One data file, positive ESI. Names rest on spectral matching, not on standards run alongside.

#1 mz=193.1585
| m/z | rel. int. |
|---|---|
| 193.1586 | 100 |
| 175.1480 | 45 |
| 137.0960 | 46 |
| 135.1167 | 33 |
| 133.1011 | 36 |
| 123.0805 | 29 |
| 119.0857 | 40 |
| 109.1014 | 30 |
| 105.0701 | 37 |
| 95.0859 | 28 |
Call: Main product ions: 175.1480 C13H19+, 137.0960 C9H13O+, 119.0857 C9H11+. Composition C13H21O+; not identified further. Energy setting: 27.5.

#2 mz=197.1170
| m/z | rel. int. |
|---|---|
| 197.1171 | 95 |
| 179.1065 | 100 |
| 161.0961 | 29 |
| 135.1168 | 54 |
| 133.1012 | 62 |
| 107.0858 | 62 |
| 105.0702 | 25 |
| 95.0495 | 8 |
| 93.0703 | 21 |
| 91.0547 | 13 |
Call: The precursor loses H2O (water) to 179.1065. Putatively Loliolide (C11H16O3, [M+H]+): CC1(C)CC(O)CC2(C)OC(=O)C=C12. Compound class: Organoheterocyclic compounds / Benzofurans. Energy setting: 27.5.

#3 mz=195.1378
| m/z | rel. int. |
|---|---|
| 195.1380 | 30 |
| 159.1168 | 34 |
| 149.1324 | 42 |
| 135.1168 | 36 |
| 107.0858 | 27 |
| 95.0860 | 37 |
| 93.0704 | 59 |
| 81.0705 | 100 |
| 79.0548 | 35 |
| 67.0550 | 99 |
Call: Peaks explained: 149.1324 C11H17+, 135.1168 C10H15+, 95.0860 C7H11+, 93.0704 C7H9+, 81.0705 C6H9+, 67.0550 C5H7+. Composition C12H19O2+; not identified further. Energy setting: 27.5.

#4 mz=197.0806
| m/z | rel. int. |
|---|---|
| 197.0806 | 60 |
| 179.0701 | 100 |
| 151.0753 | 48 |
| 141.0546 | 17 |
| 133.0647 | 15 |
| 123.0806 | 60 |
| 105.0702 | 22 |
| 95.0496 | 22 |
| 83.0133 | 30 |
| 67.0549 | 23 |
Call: Peaks explained: 179.0701 C10H11O3+, 123.0806 C8H11O+. C10H13O4+; most likely C10H12O4 as [M+H]+. No structure assigned. Energy setting: 27.5.

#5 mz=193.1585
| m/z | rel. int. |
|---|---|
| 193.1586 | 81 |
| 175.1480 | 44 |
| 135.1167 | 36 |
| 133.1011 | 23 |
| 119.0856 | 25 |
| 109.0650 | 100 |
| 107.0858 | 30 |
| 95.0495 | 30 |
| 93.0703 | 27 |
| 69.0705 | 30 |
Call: Main product ions: 175.1480 C13H19+, 109.0650 C7H9O+. Composition C13H21O+; not identified further. Energy setting: 27.5.
Structure candidates for C13H20O [M+H]+, most likely first: Ionone, CC(=O)C=CC1C(C)=CCCC1(C)C: 39%; pseudoionone, CC(=O)C=CC=C(C)CCC=C(C)C: 10%; 7-methyl-4-propan-2-yl-1,3,3a,4,5,7a-hexahydroinden-2-one, CC1=CCC(C(C)C)C2CC(=O)CC12: 4%; other: 47%

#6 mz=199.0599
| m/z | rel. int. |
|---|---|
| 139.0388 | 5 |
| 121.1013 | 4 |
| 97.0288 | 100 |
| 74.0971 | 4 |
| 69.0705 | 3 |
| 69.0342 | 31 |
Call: Assigned ions: 139.0388 C7H7O3+, 97.0288 C5H5O2+, 69.0342 C4H5O+. Composition C9H11O5+; not identified further. Energy setting: 27.5.

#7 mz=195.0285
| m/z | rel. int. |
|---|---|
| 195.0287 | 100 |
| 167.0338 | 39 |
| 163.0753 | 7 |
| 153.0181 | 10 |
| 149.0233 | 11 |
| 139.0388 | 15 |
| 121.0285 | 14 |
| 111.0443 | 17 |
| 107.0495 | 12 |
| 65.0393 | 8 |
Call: C9H7O5+; most likely C9H6O5 as [M+H]+. No structure assigned. Energy setting: 27.5.

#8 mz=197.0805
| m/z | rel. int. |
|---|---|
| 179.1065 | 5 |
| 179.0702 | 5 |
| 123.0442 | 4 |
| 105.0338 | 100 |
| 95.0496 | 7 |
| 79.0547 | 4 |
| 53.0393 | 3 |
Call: Assigned ions: 105.0338 C7H5O+, 95.0496 C6H7O+. C10H13O4+; most likely C10H12O4 as [M+H]+. No structure assigned. Likely class: Benzene and substituted derivatives. Energy setting: 27.5.
Structure candidates for C10H12O4 [M+H]+, most likely first: 2,3-dihydroxypropyl benzoate, O=C(OCC(O)CO)c1ccccc1: 22%; other: 78%

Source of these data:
Source given for the study: Hypericum longistylum
MS platform: Q Exactive
Title: Reference metabolome of Hypericum longistylum, several tissues, redundant spectra removed
